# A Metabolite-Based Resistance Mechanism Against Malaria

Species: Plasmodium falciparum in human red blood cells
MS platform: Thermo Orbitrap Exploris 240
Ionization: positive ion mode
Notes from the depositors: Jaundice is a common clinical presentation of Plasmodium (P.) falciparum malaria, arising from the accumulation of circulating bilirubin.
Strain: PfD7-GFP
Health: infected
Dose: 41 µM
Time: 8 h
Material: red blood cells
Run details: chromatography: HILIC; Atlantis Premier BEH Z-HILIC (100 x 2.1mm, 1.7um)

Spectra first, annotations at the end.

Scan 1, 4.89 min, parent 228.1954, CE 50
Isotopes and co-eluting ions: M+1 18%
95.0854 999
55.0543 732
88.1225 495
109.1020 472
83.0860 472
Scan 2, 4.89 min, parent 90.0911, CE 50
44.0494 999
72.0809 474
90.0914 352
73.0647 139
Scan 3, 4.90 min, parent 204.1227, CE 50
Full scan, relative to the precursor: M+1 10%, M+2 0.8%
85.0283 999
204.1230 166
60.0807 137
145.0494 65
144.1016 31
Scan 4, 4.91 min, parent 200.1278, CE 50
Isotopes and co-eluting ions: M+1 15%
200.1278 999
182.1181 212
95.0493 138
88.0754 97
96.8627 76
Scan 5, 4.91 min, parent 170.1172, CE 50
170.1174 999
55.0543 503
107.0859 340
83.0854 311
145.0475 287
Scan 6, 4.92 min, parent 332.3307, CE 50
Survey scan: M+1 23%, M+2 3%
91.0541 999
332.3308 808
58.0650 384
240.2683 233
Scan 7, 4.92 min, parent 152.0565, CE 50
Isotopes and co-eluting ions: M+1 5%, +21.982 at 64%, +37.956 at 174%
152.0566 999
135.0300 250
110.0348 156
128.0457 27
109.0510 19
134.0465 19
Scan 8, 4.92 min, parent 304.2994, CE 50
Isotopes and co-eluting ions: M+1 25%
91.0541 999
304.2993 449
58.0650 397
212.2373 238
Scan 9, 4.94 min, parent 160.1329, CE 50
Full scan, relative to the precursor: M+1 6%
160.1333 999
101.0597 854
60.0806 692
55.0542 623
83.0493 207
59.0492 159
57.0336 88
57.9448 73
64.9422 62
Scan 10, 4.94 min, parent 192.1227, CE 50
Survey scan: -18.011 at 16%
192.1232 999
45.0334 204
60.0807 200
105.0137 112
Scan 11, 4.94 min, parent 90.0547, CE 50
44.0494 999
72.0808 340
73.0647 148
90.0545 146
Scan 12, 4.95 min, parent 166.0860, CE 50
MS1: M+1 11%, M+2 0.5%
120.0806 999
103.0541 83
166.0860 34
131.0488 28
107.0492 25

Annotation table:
1 (228.1954): Composition C13H26NO2+; not identified further. Confidence 0.99.
Peak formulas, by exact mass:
- 55.0543 C4H7+
- 83.0860 C6H11+
- 95.0854 C7H11+
- 109.1020 C8H13+
2 (90.0911): Ion C4H12NO+, likely [M+H]+ of C4H11NO; structure open.
Ranked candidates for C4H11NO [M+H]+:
- Dimethylethanolamine, CN(C)CCO, p=23%
- 2-ethoxyethanamine, CCOCCN, p=17%
- 3-aminobutan-1-ol, CC(N)CCO, p=5%
- 2-(ethylamino)ethanol, CCNCCO, p=3%
- 3-(methylamino)propan-1-ol, CNCCCO, p=3%
- other, p=49%
Peak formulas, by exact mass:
- 44.0494 C2H6N+ (loss of C2H6O)
- 72.0809 C4H10N+ (loss of H2O)
- 73.0647 C4H9O+ (loss of NH3)
- 90.0914 C4H12NO+ (precursor)
3 (204.1227): Composition C9H18NO4+; not identified further. Class: Carboxylic acids and derivatives. Confidence 1.00.
Peak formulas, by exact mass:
- 60.0807 C3H10N+
- 85.0283 C4H5O2+
- 145.0494 C6H9O4+ (loss of C3H9N)
- 204.1230 C9H18NO4+ (precursor)
4 (200.1278): Composition C10H18NO3+; not identified further.
Ranked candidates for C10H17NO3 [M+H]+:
- N,N-bis(2-hydroxyethyl)hexa-2,4-dienamide, CC=CC=CC(=O)N(CCO)CCO, p=6%
- O=C(CCC=CCO)N1CCOCC1 (in silico), p=4%
- other, p=90%
Peak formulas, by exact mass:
- 88.0754 C4H10NO+
- 95.0493 C6H7O+
- 182.1181 C10H16NO2+ (loss of H2O)
- 200.1278 C10H18NO3+ (precursor)
5 (170.1172): Composition C9H16NO2+; not identified further.
Peak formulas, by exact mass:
- 55.0543 C4H7+
- 83.0854 C6H11+ (loss of C3H5NO2)
- 107.0859 C8H11+ (loss of CH5NO2)
- 170.1174 C9H16NO2+ (precursor)
6 (332.3307): Benzyl-dimethyl-tetradecylammonium, CCCCCCCCCCCCCC[N+](C)(C)Cc1ccccc1 or a close isomer (C23H42N, [M]+). Class: Benzene and substituted derivatives.
Ranked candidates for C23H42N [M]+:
- Benzyl-dimethyl-tetradecylammonium, CCCCCCCCCCCCCC[N+](C)(C)Cc1ccccc1, p=97%
- other, p=3%
Peak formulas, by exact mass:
- 58.0650 C3H8N+
- 91.0541 C7H7+
- 240.2683 C16H34N+ (loss of C7H8)
- 332.3308 C23H42N+ (precursor)
7 (152.0565): [M+H]+, C5H5N5O, Nc1nc(O)c2[nH]cnc2n1, guanine [level 2]. Class: Organoheterocyclic compounds > Imidazopyrimidines.
Peak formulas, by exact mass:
- 109.0510 C4H5N4+ (loss of HNCO)
- 110.0348 C4H4N3O+ (loss of CH2N2)
- 134.0465 C5H4N5+ (loss of H2O)
- 135.0300 C5H3N4O+ (loss of NH3)
- 152.0566 C5H6N5O+ (precursor)
8 (304.2994): Benzododecinium, CCCCCCCCCCCC[N+](C)(C)Cc1ccccc1 or a close isomer (C21H38N, [M]+). Class: Benzene and substituted derivatives. Confidence 0.97.
Ranked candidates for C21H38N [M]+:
- Benzododecinium, CCCCCCCCCCCC[N+](C)(C)Cc1ccccc1, p=97%
- other, p=3%
Peak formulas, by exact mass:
- 58.0650 C3H8N+
- 91.0541 C7H7+
- 212.2373 C14H30N+ (loss of C7H8)
- 304.2993 C21H38N+ (precursor)
9 (160.1329): Composition C8H18NO2+; not identified further. Confidence 1.00.
Peak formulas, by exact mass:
- 55.0542 C4H7+
- 57.0336 C3H5O+
- 59.0492 C3H7O+
- 60.0806 C3H10N+
- 83.0493 C5H7O+ (loss of C3H11NO)
- 101.0597 C5H9O2+ (loss of C3H9N)
- 160.1333 C8H18NO2+ (precursor)
10 (192.1227): Composition C8H18NO4+; not identified further. Confidence 0.93.
Peak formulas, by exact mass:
- 45.0334 C2H5O+
- 60.0807 C3H10N+
- 192.1232 C8H18NO4+ (precursor)
11 (90.0547): Ion C3H8NO2+, likely [M+H]+ of C3H7NO2; structure open. Class: Carboxylic acids and derivatives.
Ranked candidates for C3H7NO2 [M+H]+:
- Alanine, CC(N)C(=O)O, p=43%
- Sarcosine, CNCC(=O)O, p=6%
- beta-Alanine, NCCC(=O)O, p=5%
- other, p=46%
Peak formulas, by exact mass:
- 44.0494 C2H6N+ (loss of CH2O2)
- 90.0545 C3H8NO2+ (precursor)
12 (166.0860): Neutral formula C9H11NO2 ([M+H]+); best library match Phenylalanine, SMILES C(=O)(O)C(N)Cc1ccccc1. Belongs to Organic acids and derivatives > Carboxylic acids and derivatives.
Peak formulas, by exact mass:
- 103.0541 C8H7+ (loss of CH5NO2)
- 107.0492 C7H7O+ (loss of C2H5NO)
- 120.0806 C8H10N+ (loss of CH2O2)
- 131.0488 C9H7O+ (loss of H2O + NH3)
- 166.0860 C9H12NO2+ (precursor)
